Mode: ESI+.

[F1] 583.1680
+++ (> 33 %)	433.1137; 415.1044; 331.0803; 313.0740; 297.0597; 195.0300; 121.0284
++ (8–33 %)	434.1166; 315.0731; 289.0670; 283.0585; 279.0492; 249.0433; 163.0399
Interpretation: Likely formula C26H30O15 ([M+H]+, ion C26H31O15+). Confidence 0.75. Retention 105 s.
Annotated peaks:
  433.1137 = C21H21O10+
  331.0803 = C17H15O7+
  313.0740 = C10H17O11+
  297.0597 = C13H13O8+
  283.0585 = C16H11O5+
  279.0492 = C13H11O7+
  249.0433 = C5H13O11+
  163.0399 = C9H7O3+
  121.0284 = C7H5O2+

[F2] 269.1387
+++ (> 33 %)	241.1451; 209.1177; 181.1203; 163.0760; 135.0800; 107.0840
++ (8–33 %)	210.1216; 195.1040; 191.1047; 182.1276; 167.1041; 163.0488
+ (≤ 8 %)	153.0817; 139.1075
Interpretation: The ion is C14H21O5+. Confidence 1.00. Retention 343 s.
Annotated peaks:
  209.1177 = C12H17O3+ loss of C2H4O2
  191.1047 = C12H15O2+ loss of C2H6O3
  181.1203 = C11H17O2+ loss of C3H4O3
  163.0760 = C10H11O2+
  135.0800 = C9H11O+
  107.0840 = C8H11+

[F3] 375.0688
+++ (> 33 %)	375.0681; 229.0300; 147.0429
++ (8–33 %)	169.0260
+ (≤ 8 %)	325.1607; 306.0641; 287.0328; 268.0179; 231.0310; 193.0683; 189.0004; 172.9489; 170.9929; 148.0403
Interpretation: Likely formula C16H16O9 ([M+Na]+, ion C16H16NaO9+). Confidence 0.95. Retention 174 s.
Annotated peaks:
  375.0681 = C16H16NaO9+ precursor
  229.0300 = C7H10NaO7+
  169.0260 = C9H6NaO2+
  147.0429 = C9H7O2+
Structure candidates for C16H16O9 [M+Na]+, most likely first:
  COC(=O)CC(C(=O)O)C(OC(=O)C=Cc1ccc(O)cc1)C(=O)O (14%)
  COC(=O)C(CC(=O)O)C(OC(=O)C=Cc1ccc(O)cc1)C(=O)O (in silico) (6%)
  something else (80%)

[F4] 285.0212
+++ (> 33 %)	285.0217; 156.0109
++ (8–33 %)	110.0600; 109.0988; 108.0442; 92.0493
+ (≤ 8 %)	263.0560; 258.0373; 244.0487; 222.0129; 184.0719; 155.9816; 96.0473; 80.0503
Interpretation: Sulfachloropyridazine, Nc1ccc(S(=O)(=O)Nc2ccc(Cl)nn2)cc1 or a close isomer (C10H9ClN4O2S, [M+H]+). Likely class: Benzene and substituted derivatives. Confidence 1.00. Retention 134 s.
Annotated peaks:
  285.0217 = C10H10ClN4O2S+ precursor
  156.0109 = C6H6NO2S+
  110.0600 = C6H8NO+
  108.0442 = C6H6NO+
  92.0493 = C6H6N+
Structure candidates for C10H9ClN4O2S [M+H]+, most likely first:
  Sulfachloropyridazine, Nc1ccc(S(=O)(=O)Nc2ccc(Cl)nn2)cc1 (33%)
  Sulfaclozine, Nc1ccc(S(=O)(=O)Nc2cncc(Cl)n2)cc1 (15%)
  something else (52%)

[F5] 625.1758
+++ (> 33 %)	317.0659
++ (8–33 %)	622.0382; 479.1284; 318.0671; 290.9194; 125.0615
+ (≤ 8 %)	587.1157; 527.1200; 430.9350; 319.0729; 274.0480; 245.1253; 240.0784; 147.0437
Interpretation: The ion is C28H33O16+. Confidence 1.00. Retention 161 s.
Annotated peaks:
  527.1200 = C26H23O12+ loss of C2H10O4
  479.1284 = C26H23O9+
  317.0659 = C16H13O7+
  147.0437 = C9H7O2+

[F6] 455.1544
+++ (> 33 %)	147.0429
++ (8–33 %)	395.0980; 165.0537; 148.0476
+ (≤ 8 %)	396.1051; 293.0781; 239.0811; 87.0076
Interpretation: Likely formula C21H26O11 ([M+H]+, ion C21H27O11+). Likely class: Cinnamic acids and derivatives. Confidence 0.94. Retention 183 s.
Annotated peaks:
  395.0980 = C18H19O10+ loss of C3H8O
  165.0537 = C9H9O3+
  147.0429 = C9H7O2+
  87.0076 = C3H3O3+

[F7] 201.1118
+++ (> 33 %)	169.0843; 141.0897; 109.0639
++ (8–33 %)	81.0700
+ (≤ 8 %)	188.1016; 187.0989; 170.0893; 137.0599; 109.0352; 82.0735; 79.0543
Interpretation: Likely formula C10H16O4 ([M+H]+, ion C10H17O4+). Confidence 0.98. Retention 273 s.
Annotated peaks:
  169.0843 = C9H13O3+ loss of CH4O
  141.0897 = C8H13O2+ loss of C2H4O2
  137.0599 = C8H9O2+ loss of C2H8O2
  109.0639 = C7H9O+ loss of C3H8O3
  81.0700 = C6H9+
  79.0543 = C6H7+
Structure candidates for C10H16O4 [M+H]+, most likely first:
  dimethyl cyclohexanedicarboxylate, COC(=O)C1CCC(C(=O)OC)CC1 (21%)
  dimethyl cyclohexane-1,1-dicarboxylate, COC(=O)C1(C(=O)OC)CCCCC1 (8%)
  dimethyl (1R,2R)-cyclohexane-1,2-dicarboxylate, COC(=O)C1CCCCC1C(=O)OC (4%)
  dimethyl 3-methylcyclopentane-1,1-dicarboxylate, COC(=O)C1(C(=O)OC)CCC(C)C1 (4%)
  something else (63%)

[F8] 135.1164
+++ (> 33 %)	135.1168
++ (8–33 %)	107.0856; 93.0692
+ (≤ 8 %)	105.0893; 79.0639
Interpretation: The ion is C10H15+. Confidence 0.99. Retention 329 s.
Annotated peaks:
  135.1168 = C10H15+ precursor
  107.0856 = C8H11+ loss of C2H4
  93.0692 = C7H9+ loss of C3H6

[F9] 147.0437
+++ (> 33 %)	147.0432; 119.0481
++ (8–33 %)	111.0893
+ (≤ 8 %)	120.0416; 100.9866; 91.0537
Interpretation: The ion is C9H7O2+. Confidence 1.00. Retention 94 s.
Annotated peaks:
  147.0432 = C9H7O2+ precursor
  119.0481 = C8H7O+ loss of CO
  91.0537 = C7H7+ loss of C2O2

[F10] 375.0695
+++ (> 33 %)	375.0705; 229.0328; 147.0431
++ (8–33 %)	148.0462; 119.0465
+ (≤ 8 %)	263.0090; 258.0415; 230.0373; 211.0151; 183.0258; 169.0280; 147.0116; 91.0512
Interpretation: Likely formula C16H16O9 ([M+Na]+, ion C16H16NaO9+). Confidence 0.97. Retention 175 s.
Annotated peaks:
  375.0705 = C16H16NaO9+ precursor
  183.0258 = C6H8NaO5+
  147.0431 = C9H7O2+
  119.0465 = C6H8NaO+
Structure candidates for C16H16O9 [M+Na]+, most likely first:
  COC(=O)C(CC(=O)O)C(OC(=O)C=Cc1ccc(O)cc1)C(=O)O (in silico) (10%)
  COC(=O)CC(C(=O)O)C(OC(=O)C=Cc1ccc(O)cc1)C(=O)O (9%)
  something else (81%)

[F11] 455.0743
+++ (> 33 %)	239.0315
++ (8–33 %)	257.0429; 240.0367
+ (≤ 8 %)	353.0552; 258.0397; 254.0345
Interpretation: The ion is C24H16NaO8+. Likely class: Coumarins and derivatives. Confidence 0.99. Retention 262 s.

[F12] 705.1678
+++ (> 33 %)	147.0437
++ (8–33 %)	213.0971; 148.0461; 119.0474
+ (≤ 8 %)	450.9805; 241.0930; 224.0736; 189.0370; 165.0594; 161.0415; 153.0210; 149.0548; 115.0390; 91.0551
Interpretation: Best formula C27H30F2N4O16 as [M+H]+; not identified further. Retention 183 s.
Annotated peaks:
  149.0548 = C4H9N2O4+
  115.0390 = C5H7O3+

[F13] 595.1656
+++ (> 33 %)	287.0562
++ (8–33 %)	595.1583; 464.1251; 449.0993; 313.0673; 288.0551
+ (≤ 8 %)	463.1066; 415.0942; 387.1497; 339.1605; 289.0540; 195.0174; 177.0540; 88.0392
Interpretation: The ion is C27H31O15+. Confidence 1.00. Retention 141 s.
Annotated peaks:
  595.1583 = C27H31O15+ precursor
  463.1066 = C18H23O14+
  339.1605 = C21H23O4+
  313.0673 = C17H13O6+
  289.0540 = C11H13O9+
  287.0562 = C15H11O6+
  177.0540 = C10H9O3+

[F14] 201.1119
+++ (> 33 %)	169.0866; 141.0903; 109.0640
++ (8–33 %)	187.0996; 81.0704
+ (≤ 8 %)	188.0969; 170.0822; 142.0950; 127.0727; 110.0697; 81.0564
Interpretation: Likely formula C10H16O4 ([M+H]+, ion C10H17O4+). Confidence 0.98. Retention 274 s.
Annotated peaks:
  169.0866 = C9H13O3+ loss of CH4O
  141.0903 = C8H13O2+ loss of C2H4O2
  109.0640 = C7H9O+ loss of C3H8O3
  81.0704 = C6H9+
Structure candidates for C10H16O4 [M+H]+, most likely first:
  dimethyl cyclohexanedicarboxylate, COC(=O)C1CCC(C(=O)OC)CC1 (21%)
  dimethyl cyclohexane-1,1-dicarboxylate, COC(=O)C1(C(=O)OC)CCCCC1 (8%)
  dimethyl (1R,2R)-cyclohexane-1,2-dicarboxylate, COC(=O)C1CCCCC1C(=O)OC (4%)
  dimethyl 3-methylcyclopentane-1,1-dicarboxylate, COC(=O)C1(C(=O)OC)CCC(C)C1 (4%)
  something else (63%)

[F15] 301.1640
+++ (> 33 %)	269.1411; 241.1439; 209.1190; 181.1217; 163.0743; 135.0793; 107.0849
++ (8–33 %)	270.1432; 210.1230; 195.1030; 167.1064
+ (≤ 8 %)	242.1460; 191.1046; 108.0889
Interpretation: Likely formula C15H24O6 ([M+H]+, ion C15H25O6+). Confidence 0.97. Retention 342 s.
Annotated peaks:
  241.1439 = C13H21O4+ loss of C2H4O2
  191.1046 = C12H15O2+
  181.1217 = C11H17O2+
  167.1064 = C10H15O2+
  163.0743 = C10H11O2+
  135.0793 = C9H11O+
  107.0849 = C8H11+

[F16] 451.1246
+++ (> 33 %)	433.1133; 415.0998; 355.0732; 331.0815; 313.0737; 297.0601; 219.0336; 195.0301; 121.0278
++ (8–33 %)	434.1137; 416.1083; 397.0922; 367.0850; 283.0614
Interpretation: Likely formula C21H22O11 ([M+H]+, ion C21H23O11+). Confidence 0.97. Retention 111 s.
Annotated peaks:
  433.1133 = C21H21O10+ loss of H2O
  415.0998 = C21H19O9+ loss of 2 H2O
  397.0922 = C21H17O8+ loss of 3 H2O
  331.0815 = C17H15O7+
  313.0737 = C10H17O11+
  297.0601 = C13H13O8+
  283.0614 = C16H11O5+
  219.0336 = C4H11O10+
  121.0278 = C7H5O2+
Structure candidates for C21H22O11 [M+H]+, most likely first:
  6C-glucosyl-2-hydroxynaringenin, O=C(CC(=O)c1c(O)cc(O)c(C2OC(CO)C(O)C(O)C2O)c1O)c1ccc(O)cc1 (41%)
  O=C1CC(O)(c2ccc(O)cc2)Oc2c1c(O)cc(O)c2C1OC(CO)C(O)C(O)C1O (8%)
  something else (51%)

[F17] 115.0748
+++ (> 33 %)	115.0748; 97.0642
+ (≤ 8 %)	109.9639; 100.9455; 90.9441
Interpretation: Likely formula C6H10O2 ([M+H]+, ion C6H11O2+). Confidence 0.96. Retention 89 s.
Annotated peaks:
  115.0748 = C6H11O2+ precursor
  97.0642 = C6H9O+ loss of H2O
Structure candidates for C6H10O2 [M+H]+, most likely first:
  Caprolactone, O=C1CCCCCO1 (31%)
  5-Hexanolide, CC1CCCC(=O)O1 (4%)
  Hexane-2,5-dione, CC(=O)CCC(C)=O (4%)
  Gamma-Caprolactone, CCC1CCC(=O)O1 (3%)
  something else (58%)

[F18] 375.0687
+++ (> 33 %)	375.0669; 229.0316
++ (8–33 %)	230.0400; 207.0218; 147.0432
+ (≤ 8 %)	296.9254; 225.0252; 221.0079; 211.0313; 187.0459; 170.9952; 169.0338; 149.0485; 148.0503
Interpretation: Likely formula C16H16O9 ([M+Na]+, ion C16H16NaO9+). Confidence 0.92. Retention 177 s.
Annotated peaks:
  375.0669 = C16H16NaO9+ precursor
  229.0316 = C7H10NaO7+
  225.0252 = C6H9O9+
  169.0338 = C4H9O7+
  147.0432 = C9H7O2+
Structure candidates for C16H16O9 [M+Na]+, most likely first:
  COC(=O)C(CC(=O)O)C(OC(=O)C=Cc1ccc(O)cc1)C(=O)O (in silico) (10%)
  COC(=O)CC(C(=O)O)C(OC(=O)C=Cc1ccc(O)cc1)C(=O)O (9%)
  something else (81%)

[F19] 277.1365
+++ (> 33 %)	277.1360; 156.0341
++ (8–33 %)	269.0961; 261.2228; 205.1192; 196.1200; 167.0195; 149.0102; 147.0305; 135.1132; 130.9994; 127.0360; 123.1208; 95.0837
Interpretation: Unassigned. Retention 423 s.

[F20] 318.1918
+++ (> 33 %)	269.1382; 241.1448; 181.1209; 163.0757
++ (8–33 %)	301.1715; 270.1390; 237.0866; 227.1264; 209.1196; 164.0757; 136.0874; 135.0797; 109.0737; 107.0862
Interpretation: Likely formula C15H24O6 ([M+NH4]+, ion C15H28NO6+). Confidence 0.93. Retention 344 s.
Annotated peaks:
  269.1382 = C14H21O5+ loss of CH7NO
  227.1264 = C12H19O4+ loss of C3H9NO2
  181.1209 = C11H17O2+
  163.0757 = C10H11O2+
  135.0797 = C9H11O+
  107.0862 = C8H11+

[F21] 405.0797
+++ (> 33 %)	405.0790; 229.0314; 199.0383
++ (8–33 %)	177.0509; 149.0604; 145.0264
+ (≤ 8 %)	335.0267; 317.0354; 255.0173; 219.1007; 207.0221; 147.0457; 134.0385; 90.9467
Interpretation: Likely formula C17H18O10 ([M+Na]+, ion C17H18NaO10+). Confidence 0.92. Retention 184 s.
Annotated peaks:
  405.0790 = C17H18NaO10+ precursor
  229.0314 = C7H10NaO7+
  219.1007 = C13H15O3+
  199.0383 = C12H7O3+
  177.0509 = C8H10NaO3+
  149.0604 = C9H9O2+
  145.0264 = C7H6NaO2+
Structure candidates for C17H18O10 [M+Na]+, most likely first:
  COC(=O)C(O)C1OC(=O)C(O)C1OC(=O)C=Cc1ccc(O)c(OC)c1 (10%)
  COC(=O)C(CC(=O)O)C(OC(=O)C=Cc1ccc(O)c(OC)c1)C(=O)O (in silico) (8%)
  COC(=O)C(OC(=O)C=Cc1ccc(O)c(OC)c1)C(CC(=O)O)C(=O)O (in silico) (3%)
  something else (79%)

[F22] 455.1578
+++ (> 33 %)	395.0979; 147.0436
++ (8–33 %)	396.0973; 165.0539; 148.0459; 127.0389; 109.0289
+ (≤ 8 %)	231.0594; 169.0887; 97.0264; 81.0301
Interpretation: Likely formula C21H26O11 ([M+H]+, ion C21H27O11+). Confidence 0.96. Retention 179 s.
Annotated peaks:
  395.0979 = C18H19O10+ loss of C3H8O
  165.0539 = C9H9O3+
  147.0436 = C9H7O2+
  127.0389 = C6H7O3+
  109.0289 = C6H5O2+

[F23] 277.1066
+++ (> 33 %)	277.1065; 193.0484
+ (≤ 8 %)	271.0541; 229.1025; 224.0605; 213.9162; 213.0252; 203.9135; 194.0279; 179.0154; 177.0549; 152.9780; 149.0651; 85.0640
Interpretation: Likely formula C15H16O5 ([M+H]+, ion C15H17O5+). Confidence 0.95. Retention 301 s.
Annotated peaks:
  277.1065 = C15H17O5+ precursor
  193.0484 = C10H9O4+ loss of C5H8O
  177.0549 = C10H9O3+
  85.0640 = C5H9O+

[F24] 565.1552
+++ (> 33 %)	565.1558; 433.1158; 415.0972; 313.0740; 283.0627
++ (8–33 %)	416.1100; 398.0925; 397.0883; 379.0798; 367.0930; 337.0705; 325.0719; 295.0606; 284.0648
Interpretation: Likely formula C26H28O14 ([M+H]+, ion C26H29O14+). Confidence 0.99. Retention 137 s.
Annotated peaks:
  565.1558 = C26H29O14+ precursor
  397.0883 = C21H17O8+
  367.0930 = C24H15O4+
  337.0705 = C19H13O6+
  325.0719 = C18H13O6+
  313.0740 = C10H17O11+
  295.0606 = C17H11O5+

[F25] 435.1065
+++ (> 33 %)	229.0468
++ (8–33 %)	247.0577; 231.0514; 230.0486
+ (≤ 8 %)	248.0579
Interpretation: The ion is C22H20NaO8+. Confidence 0.99. Retention 252 s.
Annotated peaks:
  229.0468 = C11H10NaO4+

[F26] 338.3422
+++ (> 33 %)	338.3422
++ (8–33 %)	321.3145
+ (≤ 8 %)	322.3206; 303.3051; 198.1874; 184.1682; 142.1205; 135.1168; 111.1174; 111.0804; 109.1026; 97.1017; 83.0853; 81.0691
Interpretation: Likely formula C22H43NO ([M+H]+, ion C22H44NO+). Likely class: Fatty Acyls. Confidence 0.97. Retention 684 s.
Annotated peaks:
  338.3422 = C22H44NO+ precursor
  321.3145 = C22H41O+ loss of NH3
  303.3051 = C22H39+ loss of H2O + NH3
  184.1682 = C11H22NO+
  135.1168 = C10H15+
  111.1174 = C8H15+
  111.0804 = C7H11O+
  97.1017 = C7H13+
  83.0853 = C6H11+
  81.0691 = C6H9+

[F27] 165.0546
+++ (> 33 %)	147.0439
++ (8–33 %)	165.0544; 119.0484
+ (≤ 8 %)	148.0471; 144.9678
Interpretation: The ion is C9H9O3+. Confidence 1.00. Retention 175 s.
Annotated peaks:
  165.0544 = C9H9O3+ precursor
  147.0439 = C9H7O2+ loss of H2O
  119.0484 = C8H7O+ loss of CH2O2

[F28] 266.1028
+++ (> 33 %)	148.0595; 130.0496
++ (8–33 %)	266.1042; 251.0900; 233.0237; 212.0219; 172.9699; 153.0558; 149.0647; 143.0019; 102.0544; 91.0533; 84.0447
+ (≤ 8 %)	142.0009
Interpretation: Likely formula C13H15NO5 ([M+H]+, ion C13H16NO5+). Confidence 0.93. Retention 115 s.
Annotated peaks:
  266.1042 = C13H16NO5+ precursor
  148.0595 = C5H10NO4+
  130.0496 = C5H8NO3+
  102.0544 = C4H8NO2+
  91.0533 = C7H7+
  84.0447 = C4H6NO+
Structure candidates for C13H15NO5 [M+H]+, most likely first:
  N-Phenylacetylglutamic acid, O=C(O)CCC(NC(=O)Cc1ccccc1)C(=O)O (39%)
  something else (61%)

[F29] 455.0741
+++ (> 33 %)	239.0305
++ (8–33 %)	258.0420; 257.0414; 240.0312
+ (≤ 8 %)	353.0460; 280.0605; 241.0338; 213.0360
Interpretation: The ion is C24H16NaO8+. Likely class: Coumarins and derivatives. Confidence 0.99. Retention 260 s.
Annotated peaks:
  257.0414 = C12H10NaO5+
  239.0305 = C12H8NaO4+

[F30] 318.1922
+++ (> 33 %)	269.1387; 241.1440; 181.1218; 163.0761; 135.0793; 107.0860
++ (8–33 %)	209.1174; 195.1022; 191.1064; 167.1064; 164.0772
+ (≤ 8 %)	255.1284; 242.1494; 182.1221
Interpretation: Likely formula C15H24O6 ([M+NH4]+, ion C15H28NO6+). Confidence 0.94. Retention 343 s.
Annotated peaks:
  269.1387 = C14H21O5+ loss of CH7NO
  241.1440 = C13H21O4+ loss of C2H7NO2
  209.1174 = C12H17O3+
  191.1064 = C12H15O2+
  181.1218 = C11H17O2+
  167.1064 = C10H15O2+
  163.0761 = C10H11O2+
  135.0793 = C9H11O+
  107.0860 = C8H11+

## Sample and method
Mass spectrometer: maXis 4G
Run details: run type: blank
Project: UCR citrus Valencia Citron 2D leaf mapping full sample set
